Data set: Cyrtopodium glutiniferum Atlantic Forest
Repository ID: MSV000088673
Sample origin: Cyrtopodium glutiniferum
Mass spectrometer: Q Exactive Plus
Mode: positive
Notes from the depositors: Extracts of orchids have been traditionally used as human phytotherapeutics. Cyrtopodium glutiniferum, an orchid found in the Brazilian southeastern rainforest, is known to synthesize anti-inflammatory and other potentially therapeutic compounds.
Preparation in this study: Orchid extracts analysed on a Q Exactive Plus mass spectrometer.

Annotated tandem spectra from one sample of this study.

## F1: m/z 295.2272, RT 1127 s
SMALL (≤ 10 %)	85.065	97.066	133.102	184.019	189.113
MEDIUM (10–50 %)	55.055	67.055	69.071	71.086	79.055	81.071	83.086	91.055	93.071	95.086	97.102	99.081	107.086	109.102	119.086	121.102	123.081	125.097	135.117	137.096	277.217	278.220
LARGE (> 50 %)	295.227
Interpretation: Ion formula C18H31O3+; adduct and structure open.
Peak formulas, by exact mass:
m/z 295.227 C18H31O3+ (precursor)
m/z 277.217 C18H29O2+
m/z 137.096 C9H13O+
m/z 135.117 C10H15+
m/z 133.102 C10H13+
m/z 125.097 C8H13O+
m/z 123.081 C8H11O+
m/z 121.102 C9H13+
m/z 119.086 C9H11+
m/z 109.102 C8H13+
m/z 107.086 C8H11+
m/z 99.081 C6H11O+
m/z 97.102 C7H13+
m/z 97.066 C6H9O+
m/z 95.086 C7H11+
m/z 93.071 C7H9+
m/z 91.055 C7H7+
m/z 85.065 C5H9O+
m/z 83.086 C6H11+
m/z 81.071 C6H9+
m/z 79.055 C6H7+
m/z 71.086 C5H11+
m/z 69.071 C5H9+
m/z 67.055 C5H7+
m/z 55.055 C4H7+

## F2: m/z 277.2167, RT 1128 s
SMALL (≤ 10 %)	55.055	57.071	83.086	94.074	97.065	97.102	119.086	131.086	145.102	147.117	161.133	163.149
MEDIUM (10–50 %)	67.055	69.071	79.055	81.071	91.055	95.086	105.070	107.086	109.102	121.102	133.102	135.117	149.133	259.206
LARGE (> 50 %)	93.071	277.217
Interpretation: Ion formula C18H29O2+; adduct and structure open. Possibly an in-source product of F1.
Peak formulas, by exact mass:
m/z 277.217 C18H29O2+ (precursor)
m/z 259.206 C18H27O+
m/z 163.149 C12H19+
m/z 161.133 C12H17+
m/z 149.133 C11H17+
m/z 147.117 C11H15+
m/z 145.102 C11H13+
m/z 135.117 C10H15+
m/z 133.102 C10H13+
m/z 131.086 C10H11+
m/z 121.102 C9H13+
m/z 119.086 C9H11+
m/z 109.102 C8H13+
m/z 107.086 C8H11+
m/z 105.070 C8H9+
m/z 97.102 C7H13+
m/z 97.065 C6H9O+
m/z 95.086 C7H11+
m/z 93.071 C7H9+
m/z 91.055 C7H7+
m/z 83.086 C6H11+
m/z 81.071 C6H9+
m/z 79.055 C6H7+
m/z 69.071 C5H9+
m/z 67.055 C5H7+
m/z 57.071 C4H9+
m/z 55.055 C4H7+

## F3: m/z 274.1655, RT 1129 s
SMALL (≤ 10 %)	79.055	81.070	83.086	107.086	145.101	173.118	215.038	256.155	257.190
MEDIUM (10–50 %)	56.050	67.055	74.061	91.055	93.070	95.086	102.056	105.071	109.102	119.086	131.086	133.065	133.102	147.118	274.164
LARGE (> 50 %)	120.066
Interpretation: Ion C13H24NO5+, likely [M+H]+ of C13H23NO5; structure open. Likely class: Carboxylic acids and derivatives.
Peak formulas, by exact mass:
m/z 274.164 C13H24NO5+ (precursor)
m/z 256.155 C13H22NO4+
m/z 173.118 C9H17O3+
m/z 147.118 C11H15+
m/z 145.101 C11H13+
m/z 133.102 C10H13+
m/z 133.065 C9H9O+
m/z 131.086 C10H11+
m/z 120.066 C4H10NO3+
m/z 119.086 C9H11+
m/z 109.102 C8H13+
m/z 107.086 C8H11+
m/z 105.071 C8H9+
m/z 102.056 C4H8NO2+
m/z 95.086 C7H11+
m/z 93.070 C7H9+
m/z 91.055 C7H7+
m/z 83.086 C6H11+
m/z 81.070 C6H9+
m/z 79.055 C6H7+
m/z 74.061 C3H8NO+
m/z 67.055 C5H7+
m/z 56.050 C3H6N+

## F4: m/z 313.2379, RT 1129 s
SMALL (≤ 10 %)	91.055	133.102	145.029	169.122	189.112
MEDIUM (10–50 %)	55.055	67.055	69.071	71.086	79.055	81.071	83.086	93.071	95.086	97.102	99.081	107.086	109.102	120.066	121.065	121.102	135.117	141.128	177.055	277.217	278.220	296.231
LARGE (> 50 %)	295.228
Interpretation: Ion formula C18H33O4+; adduct and structure open.
Peak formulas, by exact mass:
m/z 295.228 C18H31O3+
m/z 277.217 C18H29O2+
m/z 169.122 C10H17O2+
m/z 141.128 C9H17O+
m/z 135.117 C10H15+
m/z 133.102 C10H13+
m/z 121.102 C9H13+
m/z 121.065 C8H9O+
m/z 109.102 C8H13+
m/z 107.086 C8H11+
m/z 99.081 C6H11O+
m/z 97.102 C7H13+
m/z 95.086 C7H11+
m/z 93.071 C7H9+
m/z 91.055 C7H7+
m/z 83.086 C6H11+
m/z 81.071 C6H9+
m/z 79.055 C6H7+
m/z 71.086 C5H11+
m/z 69.071 C5H9+
m/z 67.055 C5H7+
m/z 55.055 C4H7+

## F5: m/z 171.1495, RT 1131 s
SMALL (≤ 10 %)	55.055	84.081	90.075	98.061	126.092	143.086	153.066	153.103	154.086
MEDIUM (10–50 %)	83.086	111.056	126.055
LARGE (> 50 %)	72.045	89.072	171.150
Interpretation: Ion C9H19N2O+, likely [M+H]+ of C9H18N2O; structure open.
Possible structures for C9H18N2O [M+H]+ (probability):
0.20 3-Cyclohexyl-1,1-dimethylurea, CN(C)C(=O)NC1CCCCC1
0.80 other
Peak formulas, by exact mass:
m/z 171.150 C9H19N2O+ (precursor)
m/z 126.092 C7H12NO+
m/z 98.061 C5H8NO+
m/z 89.072 C3H9N2O+
m/z 84.081 C5H10N+
m/z 83.086 C6H11+
m/z 72.045 C3H6NO+
m/z 55.055 C4H7+

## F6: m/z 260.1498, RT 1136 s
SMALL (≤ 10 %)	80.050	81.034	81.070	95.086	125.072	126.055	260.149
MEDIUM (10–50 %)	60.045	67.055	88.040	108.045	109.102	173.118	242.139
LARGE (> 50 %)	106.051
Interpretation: Ion C12H22NO5+, likely [M+H]+ of C12H21NO5; structure open.
Peak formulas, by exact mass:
m/z 260.149 C12H22NO5+ (precursor)
m/z 242.139 C12H20NO4+
m/z 173.118 C9H17O3+
m/z 126.055 C6H8NO2+
m/z 109.102 C8H13+
m/z 108.045 C6H6NO+
m/z 106.051 C3H8NO3+
m/z 95.086 C7H11+
m/z 88.040 C3H6NO2+
m/z 81.070 C6H9+
m/z 81.034 C5H5O+
m/z 80.050 C5H6N+
m/z 67.055 C5H7+
m/z 60.045 C2H6NO+

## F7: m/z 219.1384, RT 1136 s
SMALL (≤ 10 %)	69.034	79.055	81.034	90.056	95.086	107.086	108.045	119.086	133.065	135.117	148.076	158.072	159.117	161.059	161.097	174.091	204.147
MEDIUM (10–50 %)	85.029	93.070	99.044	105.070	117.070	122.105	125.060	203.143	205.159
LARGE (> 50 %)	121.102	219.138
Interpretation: Ion formula C14H19O2+; adduct and structure open.
Peak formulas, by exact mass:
m/z 219.138 C14H19O2+ (precursor)
m/z 161.097 C11H13O+
m/z 159.117 C12H15+
m/z 135.117 C10H15+
m/z 133.065 C9H9O+
m/z 125.060 C7H9O2+
m/z 121.102 C9H13+
m/z 119.086 C9H11+
m/z 117.070 C9H9+
m/z 107.086 C8H11+
m/z 105.070 C8H9+
m/z 99.044 C5H7O2+
m/z 95.086 C7H11+
m/z 93.070 C7H9+
m/z 85.029 C4H5O2+
m/z 81.034 C5H5O+
m/z 79.055 C6H7+
m/z 69.034 C4H5O+

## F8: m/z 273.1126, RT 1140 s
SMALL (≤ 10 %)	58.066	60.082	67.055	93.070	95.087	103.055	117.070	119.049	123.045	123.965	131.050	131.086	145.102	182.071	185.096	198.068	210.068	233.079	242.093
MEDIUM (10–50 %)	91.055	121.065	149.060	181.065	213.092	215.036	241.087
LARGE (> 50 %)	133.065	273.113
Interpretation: Ion formula C16H17O4+; adduct and structure open.
Peak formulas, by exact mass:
m/z 273.113 C16H17O4+ (precursor)
m/z 241.087 C15H13O3+
m/z 213.092 C14H13O2+
m/z 185.096 C13H13O+
m/z 181.065 C13H9O+
m/z 149.060 C9H9O2+
m/z 145.102 C11H13+
m/z 133.065 C9H9O+
m/z 131.086 C10H11+
m/z 131.050 C9H7O+
m/z 123.045 C7H7O2+
m/z 121.065 C8H9O+
m/z 119.049 C8H7O+
m/z 117.070 C9H9+
m/z 103.055 C8H7+
m/z 95.087 C7H11+
m/z 93.070 C7H9+
m/z 91.055 C7H7+
m/z 67.055 C5H7+

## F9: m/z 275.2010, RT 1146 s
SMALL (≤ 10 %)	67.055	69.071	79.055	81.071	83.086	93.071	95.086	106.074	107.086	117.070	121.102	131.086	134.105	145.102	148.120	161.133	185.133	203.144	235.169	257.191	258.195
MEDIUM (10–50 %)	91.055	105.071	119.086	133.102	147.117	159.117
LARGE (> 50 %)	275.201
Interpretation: Ion formula C18H27O2+; adduct and structure open. Likely class: Fatty Acyls.
Peak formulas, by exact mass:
m/z 275.201 C18H27O2+ (precursor)
m/z 257.191 C18H25O+
m/z 203.144 C14H19O+
m/z 185.133 C14H17+
m/z 161.133 C12H17+
m/z 159.117 C12H15+
m/z 147.117 C11H15+
m/z 145.102 C11H13+
m/z 133.102 C10H13+
m/z 131.086 C10H11+
m/z 121.102 C9H13+
m/z 119.086 C9H11+
m/z 117.070 C9H9+
m/z 107.086 C8H11+
m/z 105.071 C8H9+
m/z 95.086 C7H11+
m/z 93.071 C7H9+
m/z 91.055 C7H7+
m/z 83.086 C6H11+
m/z 81.071 C6H9+
m/z 79.055 C6H7+
m/z 69.071 C5H9+
m/z 67.055 C5H7+

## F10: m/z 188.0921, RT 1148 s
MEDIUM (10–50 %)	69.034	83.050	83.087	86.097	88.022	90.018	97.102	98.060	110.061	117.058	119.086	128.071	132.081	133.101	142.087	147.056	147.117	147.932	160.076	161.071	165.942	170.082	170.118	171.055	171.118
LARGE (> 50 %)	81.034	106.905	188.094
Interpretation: Ion formula C8H14NO4+; adduct and structure open.
Peak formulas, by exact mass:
m/z 188.094 C8H14NO4+ (precursor)
m/z 170.082 C8H12NO3+
m/z 142.087 C7H12NO2+
m/z 128.071 C6H10NO2+
m/z 117.058 C8H7N+•
m/z 110.061 C6H8NO+
m/z 98.060 C5H8NO+
m/z 97.102 C7H13+
m/z 86.097 C5H12N+
m/z 83.087 C6H11+
m/z 83.050 C5H7O+
m/z 81.034 C5H5O+
m/z 69.034 C4H5O+

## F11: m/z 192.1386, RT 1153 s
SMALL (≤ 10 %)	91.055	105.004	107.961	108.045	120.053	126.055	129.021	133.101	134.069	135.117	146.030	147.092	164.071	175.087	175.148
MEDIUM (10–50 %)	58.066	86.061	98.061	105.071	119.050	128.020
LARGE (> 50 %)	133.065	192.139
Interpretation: Ion formula C12H18NO+; adduct and structure open.
Peak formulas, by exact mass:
m/z 192.139 C12H18NO+ (precursor)
m/z 135.117 C10H15+
m/z 133.101 C10H13+
m/z 133.065 C9H9O+
m/z 119.050 C8H7O+
m/z 108.045 C6H6NO+
m/z 105.071 C8H9+
m/z 98.061 C5H8NO+
m/z 91.055 C7H7+
m/z 86.061 C4H8NO+
m/z 58.066 C3H8N+

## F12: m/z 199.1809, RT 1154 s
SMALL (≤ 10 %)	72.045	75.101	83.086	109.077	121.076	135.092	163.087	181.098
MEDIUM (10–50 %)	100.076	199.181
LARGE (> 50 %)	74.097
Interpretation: Ion C11H23N2O+, likely [M+H]+ of C11H22N2O; structure open. Likely class: Organic carbonic acids and derivatives.
Possible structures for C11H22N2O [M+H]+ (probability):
0.17 3-cyclohexyl-1,1-diethylurea, CCN(CC)C(=O)NC1CCCCC1
0.05 3-(cyclopentylmethyl)-1,1-diethylurea, CCN(CC)C(=O)NCC1CCCC1
0.78 other
Peak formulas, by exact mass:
m/z 199.181 C11H23N2O+ (precursor)
m/z 109.077 C6H9N2+
m/z 100.076 C5H10NO+
m/z 83.086 C6H11+
m/z 74.097 C4H12N+
m/z 72.045 C3H6NO+
